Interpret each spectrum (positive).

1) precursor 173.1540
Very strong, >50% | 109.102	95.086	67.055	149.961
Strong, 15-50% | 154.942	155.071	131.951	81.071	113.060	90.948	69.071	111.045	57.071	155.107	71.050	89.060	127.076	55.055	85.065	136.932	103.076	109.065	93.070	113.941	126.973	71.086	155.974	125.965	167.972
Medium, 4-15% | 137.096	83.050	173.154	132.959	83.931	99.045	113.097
Ion formula C10H21O2+; adduct and structure open. Confidence 0.99. RT = 3.2 min.
Peak assignments: 55.055 C4H7+; 57.071 C4H9+; 67.055 C5H7+; 69.071 C5H9+; 71.050 C4H7O+; 71.086 C5H11+; 81.071 C6H9+ loss of C4H12O2; 83.050 C5H7O+ loss of C5H14O; 85.065 C5H9O+ loss of C5H12O; 93.070 C7H9+ loss of C3H12O2; 95.086 C7H11+ loss of C3H10O2; 103.076 C5H11O2+ loss of C5H10; 109.102 C8H13+ loss of C2H8O2; 113.097 C7H13O+ loss of C3H8O; 173.154 C10H21O2+ (precursor)

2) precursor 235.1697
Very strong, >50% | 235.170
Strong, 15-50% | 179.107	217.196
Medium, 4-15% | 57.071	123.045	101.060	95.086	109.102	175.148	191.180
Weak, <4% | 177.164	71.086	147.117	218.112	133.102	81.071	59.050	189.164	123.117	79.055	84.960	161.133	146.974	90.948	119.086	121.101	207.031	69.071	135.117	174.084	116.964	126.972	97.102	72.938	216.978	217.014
C15H23O2+; most likely C15H22O2 as [M+H]+. No structure assigned. Confidence 0.96. RT = 1.4 min.
Peak assignments: 57.071 C4H9+; 59.050 C3H7O+; 69.071 C5H9+; 71.086 C5H11+; 79.055 C6H7+; 81.071 C6H9+; 95.086 C7H11+; 97.102 C7H13+; 101.060 C5H9O2+; 109.102 C8H13+; 119.086 C9H11+; 121.101 C9H13+; 123.045 C7H7O2+; 123.117 C9H15+; 133.102 C10H13+; 135.117 C10H15+; 147.117 C11H15+ loss of C4H8O2; 161.133 C12H17+ loss of C3H6O2; 175.148 C13H19+ loss of C2H4O2; 177.164 C13H21+ loss of C2H2O2; 179.107 C11H15O2+ loss of C4H8; 189.164 C14H21+ loss of CH2O2; 191.180 C14H23+ loss of CO2; 235.170 C15H23O2+ (precursor)

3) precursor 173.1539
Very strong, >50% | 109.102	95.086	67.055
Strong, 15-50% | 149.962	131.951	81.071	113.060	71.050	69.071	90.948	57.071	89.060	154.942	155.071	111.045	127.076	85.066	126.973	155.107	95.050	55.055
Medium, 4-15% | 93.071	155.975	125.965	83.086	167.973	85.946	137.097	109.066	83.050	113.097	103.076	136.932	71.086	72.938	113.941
C10H21O2+; most likely C10H20O2 as [M+H]+. No structure assigned. Confidence 0.92. RT = 3.8 min.
Structure candidates for C10H20O2 [M+H]+, most likely first: Terpin, CC1(O)CCC(C(C)(C)O)CC1, p=0.11; not listed, p=0.89
Peak assignments: 55.055 C4H7+; 57.071 C4H9+; 67.055 C5H7+; 69.071 C5H9+; 71.050 C4H7O+; 71.086 C5H11+; 81.071 C6H9+ loss of C4H12O2; 83.050 C5H7O+ loss of C5H14O; 83.086 C6H11+ loss of C4H10O2; 85.066 C5H9O+ loss of C5H12O; 93.071 C7H9+ loss of C3H12O2; 95.086 C7H11+ loss of C3H10O2; 103.076 C5H11O2+ loss of C5H10; 109.102 C8H13+ loss of C2H8O2; 113.097 C7H13O+ loss of C3H8O

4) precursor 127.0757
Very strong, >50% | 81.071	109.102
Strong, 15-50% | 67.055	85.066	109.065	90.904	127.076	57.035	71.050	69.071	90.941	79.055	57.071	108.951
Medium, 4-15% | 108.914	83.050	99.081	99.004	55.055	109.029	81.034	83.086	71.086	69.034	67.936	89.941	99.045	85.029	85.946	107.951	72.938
Ion formula C7H11O2+; adduct and structure open. Confidence 1.00. RT = 2.8 min.
Peak assignments: 55.055 C4H7+ loss of C3H4O2; 57.035 C3H5O+ loss of C4H6O; 57.071 C4H9+ loss of C3H2O2; 67.055 C5H7+ loss of C2H4O2; 69.034 C4H5O+ loss of C3H6O; 69.071 C5H9+ loss of C2H2O2; 71.050 C4H7O+ loss of C3H4O; 71.086 C5H11+ loss of C2O2; 79.055 C6H7+ loss of CH4O2; 81.034 C5H5O+ loss of C2H6O; 81.071 C6H9+ loss of CH2O2; 83.050 C5H7O+ loss of C2H4O; 83.086 C6H11+ loss of CO2; 85.029 C4H5O2+ loss of C3H6; 85.066 C5H9O+ loss of C2H2O; 99.045 C5H7O2+ loss of C2H4; 99.081 C6H11O+ loss of CO; 109.065 C7H9O+ loss of H2O; 127.076 C7H11O2+ (precursor)

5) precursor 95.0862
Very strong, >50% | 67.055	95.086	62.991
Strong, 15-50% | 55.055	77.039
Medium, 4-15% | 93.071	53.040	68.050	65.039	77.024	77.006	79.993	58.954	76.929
Ion formula C7H11+; adduct and structure open. This ion alone may not settle the call. Confidence 0.92. RT = 2.1 min.
Peak assignments: 53.040 C4H5+ loss of C3H6; 55.055 C4H7+ loss of C3H4; 65.039 C5H5+ loss of C2H6; 67.055 C5H7+ loss of C2H4; 95.086 C7H11+ (precursor)

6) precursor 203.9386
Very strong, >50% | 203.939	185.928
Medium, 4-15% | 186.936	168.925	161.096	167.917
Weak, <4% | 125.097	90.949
Not annotated. RT = 0.5 min

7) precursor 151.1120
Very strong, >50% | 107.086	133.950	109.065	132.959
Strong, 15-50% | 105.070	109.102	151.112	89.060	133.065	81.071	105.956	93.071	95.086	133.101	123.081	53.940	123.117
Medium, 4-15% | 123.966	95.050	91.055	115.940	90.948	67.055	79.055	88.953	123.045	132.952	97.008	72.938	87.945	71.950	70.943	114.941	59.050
Ion formula C10H15O+; adduct and structure open. Confidence 0.98. RT = 3.9 min.
Peak assignments: 59.050 C3H7O+ loss of C7H8; 67.055 C5H7+ loss of C5H8O; 79.055 C6H7+ loss of C4H8O; 81.071 C6H9+ loss of C4H6O; 91.055 C7H7+ loss of C3H8O; 93.071 C7H9+ loss of C3H6O; 95.050 C6H7O+ loss of C4H8; 95.086 C7H11+ loss of C3H4O; 105.070 C8H9+ loss of C2H6O; 107.086 C8H11+ loss of C2H4O; 109.065 C7H9O+ loss of C3H6; 109.102 C8H13+ loss of C2H2O; 123.117 C9H15+ loss of CO; 133.101 C10H13+ loss of H2O; 151.112 C10H15O+ (precursor)

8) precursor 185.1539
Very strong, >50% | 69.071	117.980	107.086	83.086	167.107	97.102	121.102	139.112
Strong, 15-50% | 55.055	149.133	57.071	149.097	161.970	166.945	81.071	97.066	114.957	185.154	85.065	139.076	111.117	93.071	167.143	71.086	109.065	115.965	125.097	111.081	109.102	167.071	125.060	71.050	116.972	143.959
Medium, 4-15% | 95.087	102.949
C11H21O2+; most likely C11H20O2 as [M+H]+. No structure assigned. Confidence 0.93. RT = 3.6 min.
Peak assignments: 55.055 C4H7+; 57.071 C4H9+; 69.071 C5H9+; 71.050 C4H7O+; 71.086 C5H11+; 81.071 C6H9+; 83.086 C6H11+; 85.065 C5H9O+; 93.071 C7H9+ loss of C4H12O2; 95.087 C7H11+ loss of C4H10O2; 97.066 C6H9O+ loss of C5H12O; 97.102 C7H13+ loss of C4H8O2; 107.086 C8H11+ loss of C3H10O2; 109.102 C8H13+ loss of C3H8O2; 111.081 C7H11O+ loss of C4H10O; 111.117 C8H15+ loss of C3H6O2; 121.102 C9H13+ loss of C2H8O2; 125.097 C8H13O+ loss of C3H8O; 139.112 C9H15O+ loss of C2H6O; 149.133 C11H17+ loss of 2 H2O; 167.143 C11H19O+ loss of H2O; 185.154 C11H21O2+ (precursor)

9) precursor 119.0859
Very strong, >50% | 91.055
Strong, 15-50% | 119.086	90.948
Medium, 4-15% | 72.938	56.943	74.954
Ion formula C9H11+; adduct and structure open. May be an in-source fragment. Confidence 0.98. RT = 4.6 min.
Peak assignments: 91.055 C7H7+ loss of C2H4; 119.086 C9H11+ (precursor)

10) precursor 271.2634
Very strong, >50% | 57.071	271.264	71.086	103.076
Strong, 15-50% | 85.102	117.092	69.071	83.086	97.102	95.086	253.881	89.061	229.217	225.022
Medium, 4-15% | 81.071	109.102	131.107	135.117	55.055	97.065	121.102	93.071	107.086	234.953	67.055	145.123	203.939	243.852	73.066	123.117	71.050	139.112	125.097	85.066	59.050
C17H35O2+; most likely C17H34O2 as [M+H]+. No structure assigned. Class: Fatty Acyls. Confidence 0.97. RT = 0.3 min.
Structure candidates for C17H34O2 [M+H]+, most likely first: Methyl hexadecanoate, CCCCCCCCCCCCCCCC(=O)OC, p=0.38; not listed, p=0.62
Peak assignments: 55.055 C4H7+; 57.071 C4H9+; 59.050 C3H7O+; 67.055 C5H7+; 69.071 C5H9+; 71.050 C4H7O+; 71.086 C5H11+; 73.066 C4H9O+; 81.071 C6H9+; 83.086 C6H11+; 85.066 C5H9O+; 85.102 C6H13+; 93.071 C7H9+; 95.086 C7H11+; 97.065 C6H9O+; 97.102 C7H13+; 103.076 C5H11O2+; 107.086 C8H11+; 109.102 C8H13+; 117.092 C6H13O2+; 121.102 C9H13+; 123.117 C9H15+; 125.097 C8H13O+; 131.107 C7H15O2+; 135.117 C10H15+; 139.112 C9H15O+; 145.123 C8H17O2+; 229.217 C14H29O2+ loss of C3H6; 271.264 C17H35O2+ (precursor)

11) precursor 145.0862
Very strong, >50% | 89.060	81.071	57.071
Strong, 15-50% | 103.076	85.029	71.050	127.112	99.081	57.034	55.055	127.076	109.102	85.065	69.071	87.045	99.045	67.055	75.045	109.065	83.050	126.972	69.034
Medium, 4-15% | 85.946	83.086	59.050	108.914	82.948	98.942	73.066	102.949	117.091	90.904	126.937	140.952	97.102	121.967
C7H13O3+; most likely C7H12O3 as [M+H]+. No structure assigned. Confidence 0.97. RT = 2.7 min.
Peak assignments: 55.055 C4H7+ loss of C3H6O3; 57.034 C3H5O+ loss of C4H8O2; 57.071 C4H9+ loss of C3H4O3; 59.050 C3H7O+ loss of C4H6O2; 67.055 C5H7+ loss of C2H6O3; 69.034 C4H5O+ loss of C3H8O2; 69.071 C5H9+ loss of C2H4O3; 71.050 C4H7O+ loss of C3H6O2; 73.066 C4H9O+ loss of C3H4O2; 75.045 C3H7O2+ loss of C4H6O; 81.071 C6H9+ loss of CH2O2 + H2O; 83.050 C5H7O+ loss of C2H6O2; 83.086 C6H11+ loss of CH2O3; 85.029 C4H5O2+ loss of C3H8O; 85.065 C5H9O+ loss of C2H4O2; 87.045 C4H7O2+ loss of C3H6O; 89.060 C4H9O2+ loss of C3H4O; 99.045 C5H7O2+ loss of C2H6O; 99.081 C6H11O+ loss of CH2O2; 103.076 C5H11O2+ loss of C2H2O; 109.065 C7H9O+ loss of 2 H2O; 117.091 C6H13O2+ loss of CO; 127.076 C7H11O2+ loss of H2O

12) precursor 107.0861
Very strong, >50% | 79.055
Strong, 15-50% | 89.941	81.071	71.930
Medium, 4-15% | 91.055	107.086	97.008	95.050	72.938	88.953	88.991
Ion formula C8H11+; adduct and structure open. May be an in-source fragment. Confidence 0.93. RT = 4.5 min.
Peak assignments: 79.055 C6H7+ loss of C2H4; 81.071 C6H9+ loss of C2H2; 91.055 C7H7+ loss of CH4; 107.086 C8H11+ (precursor)

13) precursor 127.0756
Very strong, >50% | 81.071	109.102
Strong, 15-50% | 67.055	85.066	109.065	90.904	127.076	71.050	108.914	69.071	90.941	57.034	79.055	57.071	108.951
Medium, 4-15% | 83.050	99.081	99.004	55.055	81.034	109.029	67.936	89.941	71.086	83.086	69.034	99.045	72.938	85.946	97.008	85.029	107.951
Ion formula C7H11O2+; adduct and structure open. Confidence 1.00. RT = 2.2 min.
Peak assignments: 55.055 C4H7+ loss of C3H4O2; 57.034 C3H5O+ loss of C4H6O; 57.071 C4H9+ loss of C3H2O2; 67.055 C5H7+ loss of C2H4O2; 69.034 C4H5O+ loss of C3H6O; 69.071 C5H9+ loss of C2H2O2; 71.050 C4H7O+ loss of C3H4O; 71.086 C5H11+ loss of C2O2; 79.055 C6H7+ loss of CH4O2; 81.034 C5H5O+ loss of C2H6O; 81.071 C6H9+ loss of CH2O2; 83.050 C5H7O+ loss of C2H4O; 83.086 C6H11+ loss of CO2; 85.029 C4H5O2+ loss of C3H6; 85.066 C5H9O+ loss of C2H2O; 99.045 C5H7O2+ loss of C2H4; 99.081 C6H11O+ loss of CO; 109.065 C7H9O+ loss of H2O; 127.076 C7H11O2+ (precursor)

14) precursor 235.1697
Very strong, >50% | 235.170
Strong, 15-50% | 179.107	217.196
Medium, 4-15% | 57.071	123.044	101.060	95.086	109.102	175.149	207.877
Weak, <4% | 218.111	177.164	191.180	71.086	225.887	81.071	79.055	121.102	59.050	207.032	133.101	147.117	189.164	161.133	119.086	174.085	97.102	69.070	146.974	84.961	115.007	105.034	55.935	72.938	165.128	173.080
C15H23O2+; most likely C15H22O2 as [M+H]+. No structure assigned. Confidence 0.94. RT = 1.8 min.
Peak assignments: 57.071 C4H9+; 59.050 C3H7O+; 69.070 C5H9+; 71.086 C5H11+; 79.055 C6H7+; 81.071 C6H9+; 95.086 C7H11+; 97.102 C7H13+; 101.060 C5H9O2+; 105.034 C7H5O+; 109.102 C8H13+; 119.086 C9H11+; 121.102 C9H13+; 123.044 C7H7O2+; 161.133 C12H17+ loss of C3H6O2; 165.128 C11H17O+ loss of C4H6O; 175.149 C13H19+ loss of C2H4O2; 177.164 C13H21+ loss of C2H2O2; 179.107 C11H15O2+ loss of C4H8; 189.164 C14H21+ loss of CH2O2; 191.180 C14H23+ loss of CO2; 235.170 C15H23O2+ (precursor)

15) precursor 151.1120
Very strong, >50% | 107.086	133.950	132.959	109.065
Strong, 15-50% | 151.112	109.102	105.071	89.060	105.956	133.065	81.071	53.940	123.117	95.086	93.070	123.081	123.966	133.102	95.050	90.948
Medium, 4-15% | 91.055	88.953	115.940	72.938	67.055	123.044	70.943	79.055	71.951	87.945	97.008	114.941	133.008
Ion formula C10H15O+; adduct and structure open. Confidence 0.98. RT = 2.8 min.
Peak assignments: 67.055 C5H7+ loss of C5H8O; 79.055 C6H7+ loss of C4H8O; 81.071 C6H9+ loss of C4H6O; 91.055 C7H7+ loss of C3H8O; 93.070 C7H9+ loss of C3H6O; 95.050 C6H7O+ loss of C4H8; 95.086 C7H11+ loss of C3H4O; 105.071 C8H9+ loss of C2H6O; 107.086 C8H11+ loss of C2H4O; 109.065 C7H9O+ loss of C3H6; 109.102 C8H13+ loss of C2H2O; 123.117 C9H15+ loss of CO; 133.102 C10H13+ loss of H2O; 151.112 C10H15O+ (precursor)

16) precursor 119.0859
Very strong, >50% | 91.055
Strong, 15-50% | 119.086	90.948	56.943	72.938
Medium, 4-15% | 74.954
Ion formula C9H11+; adduct and structure open. May be an in-source fragment. Confidence 0.93. RT = 2.7 min.
Peak assignments: 91.055 C7H7+ loss of C2H4; 119.086 C9H11+ (precursor)

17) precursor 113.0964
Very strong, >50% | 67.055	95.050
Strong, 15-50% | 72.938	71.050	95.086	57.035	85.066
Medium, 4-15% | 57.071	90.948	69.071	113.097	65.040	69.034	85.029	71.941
Ion formula C7H13O+; adduct and structure open. Confidence 1.00. RT = 0.3 min.
Peak assignments: 57.035 C3H5O+ loss of C4H8; 57.071 C4H9+ loss of C3H4O; 65.040 C5H5+ loss of C2H8O; 67.055 C5H7+ loss of C2H6O; 69.034 C4H5O+ loss of C3H8; 69.071 C5H9+ loss of C2H4O; 71.050 C4H7O+ loss of C3H6; 85.066 C5H9O+ loss of C2H4; 95.086 C7H11+ loss of H2O; 113.097 C7H13O+ (precursor)

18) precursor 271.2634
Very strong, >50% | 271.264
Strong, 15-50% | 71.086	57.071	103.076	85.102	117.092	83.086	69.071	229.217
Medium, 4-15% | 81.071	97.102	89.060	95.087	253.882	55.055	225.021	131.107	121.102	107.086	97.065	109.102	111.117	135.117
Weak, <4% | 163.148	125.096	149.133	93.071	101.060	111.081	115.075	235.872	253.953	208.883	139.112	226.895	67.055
C17H35O2+; most likely C17H34O2 as [M+H]+. No structure assigned. Class: Fatty Acyls. Confidence 0.97. RT = 1.1 min.
Structure candidates for C17H34O2 [M+H]+, most likely first: Methyl hexadecanoate, CCCCCCCCCCCCCCCC(=O)OC, p=0.38; not listed, p=0.62
Peak assignments: 55.055 C4H7+; 57.071 C4H9+; 67.055 C5H7+; 69.071 C5H9+; 71.086 C5H11+; 81.071 C6H9+; 83.086 C6H11+; 85.102 C6H13+; 93.071 C7H9+; 95.087 C7H11+; 97.065 C6H9O+; 97.102 C7H13+; 101.060 C5H9O2+; 103.076 C5H11O2+; 107.086 C8H11+; 109.102 C8H13+; 111.081 C7H11O+; 111.117 C8H15+; 115.075 C6H11O2+; 117.092 C6H13O2+; 121.102 C9H13+; 125.096 C8H13O+; 131.107 C7H15O2+; 135.117 C10H15+; 139.112 C9H15O+; 149.133 C11H17+; 229.217 C14H29O2+ loss of C3H6; 271.264 C17H35O2+ (precursor)

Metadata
Source given for the study: C57BL/6
MS platform: Q-Exactive
Study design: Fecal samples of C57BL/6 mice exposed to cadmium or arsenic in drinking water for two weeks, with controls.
Sample metadata: method: nanoLC Q-Exactive positive DDA
Project: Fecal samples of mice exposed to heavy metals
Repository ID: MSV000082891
